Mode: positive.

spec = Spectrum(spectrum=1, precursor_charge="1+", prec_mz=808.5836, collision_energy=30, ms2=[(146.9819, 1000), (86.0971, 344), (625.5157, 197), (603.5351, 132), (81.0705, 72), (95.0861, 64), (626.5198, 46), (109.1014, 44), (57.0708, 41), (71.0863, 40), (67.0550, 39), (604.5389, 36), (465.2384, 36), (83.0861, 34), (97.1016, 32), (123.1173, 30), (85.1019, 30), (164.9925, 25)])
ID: [M+Na]+ of C44H84NO8P. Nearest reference: PC 36:2; the fit is partial. Retention 16.0 min.
Peaks: 81.0705 = C6H9+; 83.0861 = C6H11+; 86.0971 = C5H12N+; 95.0861 = C7H11+; 97.1016 = C7H13+; 109.1014 = C8H13+; 146.9819 = C2H5NaO4P+

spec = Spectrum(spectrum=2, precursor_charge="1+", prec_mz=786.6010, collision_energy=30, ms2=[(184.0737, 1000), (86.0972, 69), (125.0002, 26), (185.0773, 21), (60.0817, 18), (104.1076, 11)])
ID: Level 3: PC 36:2 | C44H84NO8P | [M+H]+. Only the total of carbons and double bonds is known. Retention 17.0 min.
Peaks: 86.0972 = C5H12N+; 184.0737 = C5H15NO4P+

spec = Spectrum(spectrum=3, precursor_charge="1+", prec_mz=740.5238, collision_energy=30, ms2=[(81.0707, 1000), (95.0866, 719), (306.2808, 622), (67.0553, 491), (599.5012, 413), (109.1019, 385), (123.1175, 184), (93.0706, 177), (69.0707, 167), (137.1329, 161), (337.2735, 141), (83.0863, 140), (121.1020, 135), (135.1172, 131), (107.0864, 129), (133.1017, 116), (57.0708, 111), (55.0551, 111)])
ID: PE 36:4, C41H74NO8P, [M+H]+; phosphatidylethanolamine by its class-specific fragments. Only the total of carbons and double bonds is known. Retention 16.7 min.
Peaks: 55.0551 = C4H7+; 57.0708 = C4H9+; 67.0553 = C5H7+; 69.0707 = C5H9+; 81.0707 = C6H9+; 83.0863 = C6H11+; 93.0706 = C7H9+; 95.0866 = C7H11+; 107.0864 = C8H11+; 109.1019 = C8H13+; 121.1020 = C9H13+; 123.1175 = C9H15+; 133.1017 = C10H13+; 135.1172 = C10H15+; 137.1329 = C10H17+; 306.2808 = C20H36NO+; 337.2735 = C21H37O3+

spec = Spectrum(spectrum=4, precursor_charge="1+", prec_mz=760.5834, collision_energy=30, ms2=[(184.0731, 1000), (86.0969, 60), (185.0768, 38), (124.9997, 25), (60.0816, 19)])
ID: Level 3: PC 34:1 | C42H82NO8P | [M+H]+. Retention 16.9 min.
Peaks: 86.0969 = C5H12N+; 184.0731 = C9H12O4+•

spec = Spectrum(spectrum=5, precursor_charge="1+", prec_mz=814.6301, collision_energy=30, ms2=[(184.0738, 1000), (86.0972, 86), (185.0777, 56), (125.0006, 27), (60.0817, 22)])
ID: PC 38:2, C46H88NO8P, [M+H]+; phosphatidylcholine by its class-specific fragments. Retention 16.8 min.
Peaks: 86.0972 = C5H12N+; 184.0738 = C5H15NO4P+

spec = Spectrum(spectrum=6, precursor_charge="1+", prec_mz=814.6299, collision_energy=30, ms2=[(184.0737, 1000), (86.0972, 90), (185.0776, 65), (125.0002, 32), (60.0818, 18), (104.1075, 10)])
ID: PC 38:2, C46H88NO8P, [M+H]+; phosphatidylcholine by its class-specific fragments. Retention 17.0 min.
Peaks: 86.0972 = C5H12N+; 184.0737 = C5H15NO4P+

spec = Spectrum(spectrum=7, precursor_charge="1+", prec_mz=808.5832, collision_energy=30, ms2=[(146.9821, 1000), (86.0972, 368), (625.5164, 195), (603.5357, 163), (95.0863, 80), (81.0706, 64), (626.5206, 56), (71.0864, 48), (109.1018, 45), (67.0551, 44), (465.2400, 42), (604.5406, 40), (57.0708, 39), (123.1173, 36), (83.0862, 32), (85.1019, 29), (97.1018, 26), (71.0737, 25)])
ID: C44H84NO8P, [M+Na]+: PC 36:2 or an isomer (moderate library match). Only the total of carbons and double bonds is known. Retention 16.4 min.
Peaks: 81.0706 = C6H9+; 83.0862 = C6H11+; 86.0972 = C5H12N+; 95.0863 = C7H11+; 97.1018 = C7H13+; 109.1018 = C8H13+; 146.9821 = C2H5NaO4P+

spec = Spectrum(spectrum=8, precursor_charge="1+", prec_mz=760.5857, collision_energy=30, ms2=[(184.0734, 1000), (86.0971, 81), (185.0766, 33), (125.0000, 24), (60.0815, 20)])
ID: [M+H]+ of PC 34:1, C42H82NO8P (rule-based lipid annotation). Retention 16.3 min.
Peaks: 86.0971 = C5H12N+; 184.0734 = C5H15NO4P+

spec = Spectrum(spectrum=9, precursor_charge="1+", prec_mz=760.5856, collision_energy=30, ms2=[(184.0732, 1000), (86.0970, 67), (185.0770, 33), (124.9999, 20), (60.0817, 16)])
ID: [M+H]+ of PC 34:1, C42H82NO8P (rule-based lipid annotation). Retention 16.7 min.
Peaks: 86.0970 = C5H12N+; 184.0732 = C5H15NO4P+

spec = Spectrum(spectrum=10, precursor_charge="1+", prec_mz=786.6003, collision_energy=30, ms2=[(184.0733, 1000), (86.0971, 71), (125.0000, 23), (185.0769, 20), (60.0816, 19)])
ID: [M+H]+ of PC 36:2, C44H84NO8P (rule-based lipid annotation). Retention 16.6 min.
Peaks: 86.0971 = C5H12N+; 184.0733 = C5H15NO4P+

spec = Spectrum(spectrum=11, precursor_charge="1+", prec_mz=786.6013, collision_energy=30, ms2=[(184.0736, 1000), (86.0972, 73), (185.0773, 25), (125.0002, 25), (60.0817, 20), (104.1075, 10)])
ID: phosphatidylcholine; PC 36:2; C44H84NO8P; [M+H]+. Sum composition; the individual chains are not resolved. Retention 16.4 min.
Peaks: 86.0972 = C5H12N+; 184.0736 = C5H15NO4P+

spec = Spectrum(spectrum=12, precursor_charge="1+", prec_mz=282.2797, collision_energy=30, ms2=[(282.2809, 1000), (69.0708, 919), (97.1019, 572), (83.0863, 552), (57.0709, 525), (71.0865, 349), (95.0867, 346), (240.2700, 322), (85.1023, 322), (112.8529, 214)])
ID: Level 3: C18H35NO | [M+H]+ | FA 18:1 amide or isomer. Class: fatty acid amide. Retention 16.8 min.
Peaks: 57.0709 = C4H9+; 69.0708 = C5H9+; 71.0865 = C5H11+; 83.0863 = C6H11+ (C12H25NO lost); 95.0867 = C7H11+ (C11H25NO lost); 97.1019 = C7H13+ (C11H23NO lost); 282.2809 = C18H36NO+ (precursor)

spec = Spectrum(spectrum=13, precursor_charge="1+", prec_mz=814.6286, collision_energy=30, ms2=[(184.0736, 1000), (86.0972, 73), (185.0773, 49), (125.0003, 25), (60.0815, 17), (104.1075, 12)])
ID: [M+H]+ of PC 38:2, C46H88NO8P (rule-based lipid annotation). Sum composition; the individual chains are not resolved. Retention 16.4 min.
Peaks: 86.0972 = C5H12N+; 184.0736 = C5H15NO4P+

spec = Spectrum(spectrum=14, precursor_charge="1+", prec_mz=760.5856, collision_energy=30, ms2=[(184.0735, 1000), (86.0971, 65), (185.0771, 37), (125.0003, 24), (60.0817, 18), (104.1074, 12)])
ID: PC 34:1, C42H82NO8P, [M+H]+; phosphatidylcholine by its class-specific fragments. Retention 16.0 min.
Peaks: 86.0971 = C5H12N+; 184.0735 = C5H15NO4P+

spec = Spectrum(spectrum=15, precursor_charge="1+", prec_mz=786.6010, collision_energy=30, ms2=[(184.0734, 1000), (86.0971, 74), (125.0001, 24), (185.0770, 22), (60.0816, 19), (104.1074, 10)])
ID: phosphatidylcholine; PC 36:2; C44H84NO8P; [M+H]+. Retention 16.2 min.
Peaks: 86.0971 = C5H12N+; 184.0734 = C5H15NO4P+

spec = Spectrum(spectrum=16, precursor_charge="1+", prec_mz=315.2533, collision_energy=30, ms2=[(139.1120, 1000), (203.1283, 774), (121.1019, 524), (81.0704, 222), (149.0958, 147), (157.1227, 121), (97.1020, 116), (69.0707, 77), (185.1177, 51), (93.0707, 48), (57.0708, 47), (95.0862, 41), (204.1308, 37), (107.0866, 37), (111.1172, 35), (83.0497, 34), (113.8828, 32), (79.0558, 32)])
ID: Dibutyl sebacate, C18H34O4, [M+H]+, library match (level 2). SMILES CCCCOC(=O)CCCCCCCCC(=O)OCCCC. (Fatty Acyls). Retention 16.4 min.
Peaks: 57.0708 = C4H9+; 69.0707 = C5H9+; 81.0704 = C6H9+; 83.0497 = C5H7O+; 93.0707 = C7H9+; 95.0862 = C7H11+; 97.1020 = C7H13+; 107.0866 = C8H11+; 111.1172 = C8H15+; 121.1019 = C9H13+ (C9H22O4 lost); 139.1120 = C9H15O+ (C9H20O3 lost); 157.1227 = C9H17O2+ (C9H18O2 lost); 185.1177 = C10H17O3+ (C8H18O lost); 203.1283 = C10H19O4+ (C8H16 lost)

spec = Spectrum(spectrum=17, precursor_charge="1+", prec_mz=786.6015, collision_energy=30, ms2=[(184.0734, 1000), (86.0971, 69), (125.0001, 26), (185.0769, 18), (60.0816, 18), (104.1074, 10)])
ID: phosphatidylcholine; PC 36:2; C44H84NO8P; [M+H]+. Retention 16.0 min.
Peaks: 86.0971 = C5H12N+; 184.0734 = C5H15NO4P+

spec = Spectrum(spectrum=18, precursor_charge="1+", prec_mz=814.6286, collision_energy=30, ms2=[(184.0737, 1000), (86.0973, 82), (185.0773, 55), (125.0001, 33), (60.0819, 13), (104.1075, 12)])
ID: PC 38:2, C46H88NO8P, [M+H]+; phosphatidylcholine by its class-specific fragments. Sum composition; the individual chains are not resolved. Retention 16.2 min.
Peaks: 86.0973 = C5H12N+; 184.0737 = C5H15NO4P+

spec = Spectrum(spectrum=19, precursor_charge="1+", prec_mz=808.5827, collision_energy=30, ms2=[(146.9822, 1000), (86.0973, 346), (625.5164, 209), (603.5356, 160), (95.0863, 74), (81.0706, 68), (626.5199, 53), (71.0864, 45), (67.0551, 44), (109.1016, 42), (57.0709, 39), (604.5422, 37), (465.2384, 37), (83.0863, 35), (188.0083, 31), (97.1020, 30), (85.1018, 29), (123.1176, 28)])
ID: Level 3: C44H84NO8P | [M+Na]+ | PC 36:2 or isomer. (phosphatidylcholine). Retention 17.0 min.
Peaks: 81.0706 = C6H9+; 83.0863 = C6H11+; 86.0973 = C5H12N+; 95.0863 = C7H11+; 97.1020 = C7H13+; 109.1016 = C8H13+; 146.9822 = C2H5NaO4P+

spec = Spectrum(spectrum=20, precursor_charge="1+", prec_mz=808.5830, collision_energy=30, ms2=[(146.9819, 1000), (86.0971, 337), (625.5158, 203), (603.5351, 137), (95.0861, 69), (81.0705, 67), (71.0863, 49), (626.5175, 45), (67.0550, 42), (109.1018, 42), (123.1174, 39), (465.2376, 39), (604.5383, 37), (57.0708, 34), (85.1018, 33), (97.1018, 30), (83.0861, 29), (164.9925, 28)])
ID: Level 3: C44H84NO8P | [M+Na]+ | PC 36:2 or isomer. (phosphatidylcholine). Retention 16.2 min.
Peaks: 81.0705 = C6H9+; 83.0861 = C6H11+; 86.0971 = C5H12N+; 95.0861 = C7H11+; 97.1018 = C7H13+; 109.1018 = C8H13+; 146.9819 = C2H5NaO4P+

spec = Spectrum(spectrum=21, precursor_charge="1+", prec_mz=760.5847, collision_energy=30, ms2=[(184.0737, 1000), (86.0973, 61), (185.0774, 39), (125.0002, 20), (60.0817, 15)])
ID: Lipid: PC 34:1 (C42H82NO8P, [M+H]+). Retention 16.5 min.
Peaks: 86.0973 = C5H12N+; 184.0737 = C5H15NO4P+

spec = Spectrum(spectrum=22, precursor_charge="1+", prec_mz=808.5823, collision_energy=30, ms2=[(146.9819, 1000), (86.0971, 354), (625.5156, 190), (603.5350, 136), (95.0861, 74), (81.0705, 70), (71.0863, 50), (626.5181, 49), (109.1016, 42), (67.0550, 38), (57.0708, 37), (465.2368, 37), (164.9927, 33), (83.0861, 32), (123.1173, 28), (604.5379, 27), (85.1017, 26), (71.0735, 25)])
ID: Tentative: PC 36:2 (C44H84NO8P, [M+Na]+). Retention 16.6 min.
Peaks: 81.0705 = C6H9+; 83.0861 = C6H11+; 86.0971 = C5H12N+; 95.0861 = C7H11+; 109.1016 = C8H13+; 146.9819 = C2H5NaO4P+

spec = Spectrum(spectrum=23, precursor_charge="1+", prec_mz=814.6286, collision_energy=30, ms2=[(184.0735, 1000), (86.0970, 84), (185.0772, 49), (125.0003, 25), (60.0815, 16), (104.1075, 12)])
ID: Fragments are those of a phosphatidylcholine. Mass fits PC 38:2, C46H88NO8P, as [M+H]+. Retention 16.0 min.
Peaks: 86.0970 = C5H12N+; 184.0735 = C5H15NO4P+

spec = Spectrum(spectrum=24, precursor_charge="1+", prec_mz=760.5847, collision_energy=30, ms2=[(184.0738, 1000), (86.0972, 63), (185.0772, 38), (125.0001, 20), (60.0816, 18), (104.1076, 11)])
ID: phosphatidylcholine; PC 34:1; C42H82NO8P; [M+H]+. Only the total of carbons and double bonds is known. Retention 16.2 min.
Peaks: 86.0972 = C5H12N+; 184.0738 = C5H15NO4P+

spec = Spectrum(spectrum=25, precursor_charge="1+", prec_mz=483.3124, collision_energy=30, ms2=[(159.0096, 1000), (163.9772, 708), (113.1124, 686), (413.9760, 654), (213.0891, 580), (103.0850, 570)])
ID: No annotation. Retention 16.8 min.

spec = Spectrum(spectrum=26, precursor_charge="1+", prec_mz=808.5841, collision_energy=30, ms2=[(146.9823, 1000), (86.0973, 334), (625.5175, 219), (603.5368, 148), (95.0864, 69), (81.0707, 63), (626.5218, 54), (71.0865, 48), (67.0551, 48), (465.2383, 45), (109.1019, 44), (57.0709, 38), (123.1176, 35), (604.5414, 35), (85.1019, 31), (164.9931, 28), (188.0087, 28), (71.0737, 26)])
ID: C44H84NO8P, [M+Na]+: PC 36:2 or an isomer (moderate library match). Only the total of carbons and double bonds is known. Class: phosphatidylcholine. Retention 16.8 min.
Peaks: 81.0707 = C6H9+; 86.0973 = C5H12N+; 95.0864 = C7H11+; 109.1019 = C8H13+; 146.9823 = C2H5NaO4P+

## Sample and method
Sample origin: Zea mays
Instrument: Thermo Q Exactive Orbitrap
Time: 16 days after pollination
Material: Maize kernel
Method: positive mode
Treatment: control temperature (normal day / normal night)
This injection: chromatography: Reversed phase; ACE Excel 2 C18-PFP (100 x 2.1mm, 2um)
Dataset: 2014 Biotron Experiment Metabolites
